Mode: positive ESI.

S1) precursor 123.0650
- Very strong (over 60%): 69.0340 [C4H5O+ loss of 3 H2O]
- Strong (25 to 60%): 87.0444 [C4H7O2+ loss of 2 H2O]
- Medium (5 to 25%): 57.0342 [C3H5O+ loss of CH6O3],59.0498 [C3H7O+ loss of CH2O2 + H2O],61.0290 [C2H5O2+ loss of C2H6O2],79.0547,80.0497,81.0703,95.0494,95.0855,96.0446
- Weak (up to 5%): 67.0546,75.0444,105.0546 [C4H9O3+ loss of H2O]
Result: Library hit: Erythritol; C4H10O4; [M+H]+; C(O)C(O)C(O)CO. RT = 136 s

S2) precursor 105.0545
- Very strong (over 60%): 69.0341 [C4H5O+ loss of 2 H2O]
- Strong (25 to 60%): 87.0443 [C4H7O2+ loss of H2O],95.0493
- Medium (5 to 25%): 57.0342 [C3H5O+ loss of CH4O2],60.0450,75.0445 [C3H7O2+ loss of CH2O]
- Weak (up to 5%): 77.0389
Result: Composition C4H9O3+; not identified further. RT = 128 s

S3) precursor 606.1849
- Very strong (over 60%): 85.0288 [C4H5O2+],106.0499 [C3H8NO3+]
- Strong (25 to 60%): 60.0450 [C2H6NO+],127.0387 [C6H7O3+],141.0178 [C6H5O4+],145.0491 [C6H9O4+],163.0598 [C6H11O5+]
- Medium (5 to 25%): 69.0340 [C4H5O+],88.0398 [C3H6NO2+],97.0287 [C5H5O2+],148.0601 [C5H10NO4+],173.0449 [C7H9O5+],232.0817 [C9H14NO6+]
- Weak (up to 5%): 91.0394 [C3H7O3+],109.0283 [C6H5O2+],147.0646 [C6H11O4+]
Result: Composition C21H36NO19+; not identified further. RT = 122 s

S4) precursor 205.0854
- Very strong (over 60%): 149.0229 [C8H5O3+ loss of C4H8]
- Strong (25 to 60%): 85.0287 [C4H5O2+],186.9575
- Medium (5 to 25%): 57.0705 [C4H9+],87.0444 [C4H7O2+],169.0861,176.9739
- Weak (up to 5%): 60.0813,138.0549
Result: Composition C12H13O3+; not identified further. RT = 136 s.
Structure candidates for C12H14O4 [M+H-H2O]+, most likely first: Monobutyl phthalate, CCCCOC(=O)c1ccccc1C(=O)O 0.27; Diethyl phthalate, CCOC(=O)c1ccccc1C(=O)OCC 0.06; other 0.67

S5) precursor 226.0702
- Very strong (over 60%): 85.0288 [C4H5O2+],103.0391 [C4H7O3+],124.0392 [C6H6NO2+],226.0705 [precursor]
- Strong (25 to 60%): 61.0290 [C2H5O2+],91.0393 [C3H7O3+],97.0286 [C5H5O2+],145.0492 [C6H9O4+ loss of C4H3NO]
- Medium (5 to 25%): 57.0342 [C3H5O+],69.0341 [C4H5O+],71.0132 [C3H3O2+],73.0289 [C3H5O2+],84.0812,96.0529,99.0444 [C5H7O2+],127.0388 [C6H7O3+ loss of C4H5NO2],163.0599
- Weak (up to 5%): 81.0337 [C5H5O+],109.0283 [C6H5O2+],129.1383,130.1417,166.0579
Result: Composition C10H12NO5+; not identified further. RT = 118 s

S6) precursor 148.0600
- Very strong (over 60%): 84.0448 [C4H6NO+ loss of CH2O2 + H2O]
- Strong (25 to 60%): 102.0551 [C4H8NO2+ loss of CH2O2],130.0496 [C5H8NO3+ loss of H2O]
- Medium (5 to 25%): 73.0654,121.0282,148.0601 [precursor]
- Weak (up to 5%): 59.0499
Result: [M+H]+ of glutamic acid (C5H9NO4); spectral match. NC(CCC(=O)O)C(=O)O. RT = 128 s

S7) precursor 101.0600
- Very strong (over 60%): 55.0550 [C4H7+ loss of CH2O2],83.0496 [C5H7O+ loss of H2O]
- Strong (25 to 60%): 59.0498 [C3H7O+ loss of C2H2O],84.0448,85.0288 [C4H5O2+ loss of CH4],101.0599 [precursor]
- Medium (5 to 25%): 53.0392 [C4H5+ loss of CH4O2],56.0501,57.0341 [C3H5O+ loss of C2H4O],71.0497 [C4H7O+ loss of CH2O]
- Weak (up to 5%): 74.0606
Result: Ion C5H9O2+, likely [M+H]+ of C5H8O2; structure open. RT = 124 s.
Structure candidates for C5H8O2 [M+H]+, most likely first: Acetylacetone, CC(=O)CC(C)=O 0.35; 4-Oxopentanal, CC(=O)CCC=O 0.10; Glutaraldehyde, O=CCCCC=O 0.09; other 0.46

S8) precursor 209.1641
- Very strong (over 60%): 95.0494 [C6H7O+],115.1230 [C6H15N2+ loss of C6H6O]
- Strong (25 to 60%): 67.0548 [C5H7+]
- Medium (5 to 25%): 85.0288,209.1646 [precursor]
- Weak (up to 5%): 65.0391 [C5H5+],97.0286,116.1261
Result: Ion C12H21N2O+, likely [M+H]+ of C12H20N2O; structure open. RT = 99 s.
Structure candidates for C12H20N2O [M+H]+, most likely first: 1-(2,6-dimethylpiperazin-1-yl)hexa-2,4-dien-1-one, CC=CC=CC(=O)N1C(C)CNCC1C 0.14; 1-[(2R,5S)-2,5-dimethylpiperazin-1-yl]hexa-2,4-dien-1-one, CC=CC=CC(=O)N1CC(C)NCC1C 0.11; 1-(3,5-dimethylpiperazin-1-yl)hexa-2,4-dien-1-one, CC=CC=CC(=O)N1CC(C)NC(C)C1 0.04; other 0.71

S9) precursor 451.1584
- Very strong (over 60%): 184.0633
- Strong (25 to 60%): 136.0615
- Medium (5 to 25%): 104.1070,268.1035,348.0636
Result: Unassigned. RT = 96 s

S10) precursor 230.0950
- Very strong (over 60%): 127.0322 [C5H7N2S+],186.1054 [C8H16N3S+ loss of CO2]
- Strong (25 to 60%): 60.0814 [C3H10N+]
- Medium (5 to 25%): 86.0969 [C5H12N+],116.0705 [C5H10NO2+],184.0627,230.0950 [precursor]
- Weak (up to 5%): 72.0813 [C4H10N+],85.0288 [C4H5O2+]
Result: Composition C9H16N3O2S+; not identified further. RT = 124 s

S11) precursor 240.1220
- Very strong (over 60%): 60.0814 [C3H10N+],181.0490 [C9H9O4+ loss of C3H9N],240.1221 [precursor]
- Strong (25 to 60%): 105.0335 [C7H5O+],135.0439 [C8H7O2+],139.0385 [C7H7O3+],163.0752 [C10H11O2+ loss of C2H7NO2],193.9295
- Medium (5 to 25%): 59.0498 [C3H7O+],85.0286 [C4H5O2+],89.0601 [C4H9O2+],103.0387 [C4H7O3+],103.0755 [C5H11O2+],149.0228,163.0380 [C9H7O3+ loss of C3H11NO],170.9140,177.0541 [C10H9O3+ loss of C2H9NO],188.9244,194.0469,195.1225,204.0294,211.9408
Result: Composition C12H18NO4+; not identified further. RT = 134 s.
Structure candidates for C12H17NO4 [M]+, most likely first: 3-(3,4-dihydroxyphenyl)-2-(trimethylazaniumyl)propanoate, C[N+](C)(C)C(Cc1ccc(O)c(O)c1)C(=O)[O-] 0.40; other 0.60

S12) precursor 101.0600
- Very strong (over 60%): 55.0549 [C4H7+ loss of CH2O2],83.0495 [C5H7O+ loss of H2O],101.0599 [precursor]
- Strong (25 to 60%): 59.0498 [C3H7O+ loss of C2H2O],85.0287 [C4H5O2+ loss of CH4]
- Medium (5 to 25%): 53.0393 [C4H5+ loss of CH4O2],56.0502,56.9654,57.0342 [C3H5O+ loss of C2H4O],71.0498 [C4H7O+ loss of CH2O],74.0605,84.0447
- Weak (up to 5%): 57.0706 [C4H9+ loss of CO2]
Result: Composition C5H9O2+; not identified further. RT = 135 s

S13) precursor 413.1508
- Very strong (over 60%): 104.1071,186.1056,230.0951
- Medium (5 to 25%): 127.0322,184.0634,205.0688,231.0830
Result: No confident match or formula. RT = 111 s

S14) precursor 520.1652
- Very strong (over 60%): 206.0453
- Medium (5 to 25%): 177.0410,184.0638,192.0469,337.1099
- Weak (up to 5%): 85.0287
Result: Not annotated. RT = 113 s

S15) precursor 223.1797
- Very strong (over 60%): 95.0494 [C6H7O+],129.1384 [C7H17N2+ loss of C6H6O]
- Strong (25 to 60%): 67.0548 [C5H7+]
- Medium (5 to 25%): 130.1422,149.0229,223.1799 [precursor]
- Weak (up to 5%): 96.0527
Result: Ion C13H23N2O+, likely [M+H]+ of C13H22N2O; structure open. RT = 109 s.
Structure candidates for C13H22N2O [M+H]+, most likely first: Nigragillin, CC=CC=CC(=O)N1CC(C)N(C)CC1C 0.28; 1-(2,4,6-trimethylpiperazin-1-yl)hexa-2,4-dien-1-one, CC=CC=CC(=O)N1C(C)CN(C)CC1C 0.10; other 0.62

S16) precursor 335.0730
- Very strong (over 60%): 98.9843 [H4O4P+]
- Strong (25 to 60%): 173.0204 [C3H10O6P+]
- Medium (5 to 25%): 81.0339 [C5H5O+],109.0285 [C6H5O2+],163.0600 [C6H11O5+],261.0365 [C6H14O9P+ loss of C3H6O2]
Result: Ion C9H20O11P+, likely [M+H]+ of C9H19O11P; structure open. RT = 136 s.
Structure candidates for C9H19O11P [M+H]+, most likely first: Glycerylphosphoinositol, O=P(O)(OCC(O)CO)OC1C(O)C(O)C(O)C(O)C1O 0.39; O=P(O)(OCC(O)CO)OC1OC(CO)C(O)C(O)C1O 0.04; O=P(O)(OC(CO)CO)OC1C(O)C(O)C(O)C(O)C1O (in silico) 0.03; other 0.54

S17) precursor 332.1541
- Very strong (over 60%): 99.0442 [C5H7O2+],117.0544 [C5H9O3+],135.0648 [C5H11O4+]
- Strong (25 to 60%): 57.0342 [C3H5O+],69.0340 [C4H5O+],153.0752 [C5H13O5+]
- Medium (5 to 25%): 71.0133 [C3H3O2+],71.0496 [C4H7O+],98.9844,184.0634,212.9242
Result: Ion C11H26NO10+, likely [M+NH4]+ of C11H22O10; structure open. RT = 129 s

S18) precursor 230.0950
- Very strong (over 60%): 127.0322 [C5H7N2S+],186.1054 [C8H16N3S+ loss of CO2]
- Strong (25 to 60%): 60.0814 [C3H10N+]
- Medium (5 to 25%): 72.0813 [C4H10N+],85.0288 [C4H5O2+],86.0968 [C5H12N+],116.0704 [C5H10NO2+],184.0629,230.0953 [precursor]
Result: Composition C9H16N3O2S+; not identified further. RT = 103 s

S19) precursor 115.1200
- Very strong (over 60%): 115.1230 [precursor]
- Strong (25 to 60%): 58.0658 [C3H8N+ loss of C3H7N],70.0657 [C4H8N+ loss of C2H7N],88.0760
- Medium (5 to 25%): 69.0704 [C5H9+ loss of CH6N2],98.0967 [C6H12N+ loss of NH3]
- Weak (up to 5%): 69.0339,73.0651,97.0650,113.1072
Result: Composition C6H15N2+; not identified further. RT = 114 s

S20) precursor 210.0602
- Very strong (over 60%): 129.0179 [C5H5O4+ loss of CH7NO3]
- Strong (25 to 60%): 139.0021,157.0126 [C6H5O5+ loss of 2 H2O + NH3]
- Medium (5 to 25%): 73.0289,95.0493,101.0236,111.0076 [C5H3O3+ loss of CH9NO4],147.0280 [C5H7O5+ loss of CH5NO2],175.0242 [C6H7O6+ loss of H2O + NH3]
Result: [M+NH4]+ of Citric acid (C6H8O7); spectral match. O=C(O)CC(O)(CC(=O)O)C(=O)O. RT = 132 s

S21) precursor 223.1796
- Very strong (over 60%): 95.0494 [C6H7O+],129.1385 [C7H17N2+ loss of C6H6O]
- Strong (25 to 60%): 67.0548 [C5H7+],149.0230
- Medium (5 to 25%): 177.0543,223.1802 [precursor]
- Weak (up to 5%): 130.1420,166.1222 [C10H16NO+ loss of C3H7N]
Result: Ion C13H23N2O+, likely [M+H]+ of C13H22N2O; structure open. RT = 119 s.
Structure candidates for C13H22N2O [M+H]+, most likely first: Nigragillin, CC=CC=CC(=O)N1CC(C)N(C)CC1C 0.28; 1-(2,4,6-trimethylpiperazin-1-yl)hexa-2,4-dien-1-one, CC=CC=CC(=O)N1C(C)CN(C)CC1C 0.10; other 0.62

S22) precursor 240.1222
- Very strong (over 60%): 60.0814 [C3H10N+],139.0386 [C7H7O3+],181.0490 [C9H9O4+ loss of C3H9N],240.1222 [precursor]
- Strong (25 to 60%): 135.0437 [C8H7O2+]
- Medium (5 to 25%): 163.0384 [C9H7O3+ loss of C3H11NO]
- Weak (up to 5%): 111.0439 [C6H7O2+],182.0524
Result: Composition C12H18NO4+; not identified further. RT = 109 s

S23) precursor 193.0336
- Very strong (over 60%): 129.0179 [C5H5O4+ loss of CH2O2 + H2O],139.0021
- Strong (25 to 60%): 111.0076 [C5H3O3+ loss of CH6O4]
- Medium (5 to 25%): 68.9976 [C3HO2+],83.0130 [C4H3O2+],101.0234 [C4H5O3+ loss of C2H4O4],157.0127 [C6H5O5+ loss of 2 H2O]
- Weak (up to 5%): 119.0491
Result: Ion C6H9O7+, likely [M+H]+ of C6H8O7; structure open. RT = 131 s.
Structure candidates for C6H8O7 [M+H]+, most likely first: Citric acid, O=C(O)CC(O)(CC(=O)O)C(=O)O 0.44; 2,3,4,5-tetrahydroxy-6-oxohex-2-enoic acid, O=CC(O)C(O)C(O)=C(O)C(=O)O 0.17; 2-[(3R)-3,5,5-trihydroxy-2-oxooxolan-3-yl]acetic acid, O=C(O)CC1(O)CC(O)(O)OC1=O 0.05; 3,5,6-trihydroxy-4-oxooxane-2-carboxylic acid, O=C1C(O)C(O)OC(C(=O)O)C1O 0.05; other 0.29

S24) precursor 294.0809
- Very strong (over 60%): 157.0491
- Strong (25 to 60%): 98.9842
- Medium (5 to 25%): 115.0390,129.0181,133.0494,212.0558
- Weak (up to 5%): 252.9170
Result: Unassigned. RT = 125 s

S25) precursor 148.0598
- Very strong (over 60%): 84.0447 [C4H6NO+ loss of CH2O2 + H2O]
- Strong (25 to 60%): 130.0496 [C5H8NO3+ loss of H2O]
- Medium (5 to 25%): 102.0551 [C4H8NO2+ loss of CH2O2],148.0599 [precursor]
- Weak (up to 5%): 85.0481
Result: [M+H]+ of glutamic acid (C5H9NO4); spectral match. NC(CCC(=O)O)C(=O)O. RT = 105 s

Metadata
Organisms in the study include: Bacteria, Fungi
Acquired on: Q Exactive Plus
Setting: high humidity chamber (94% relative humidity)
Material: building material coupon swab
Dataset: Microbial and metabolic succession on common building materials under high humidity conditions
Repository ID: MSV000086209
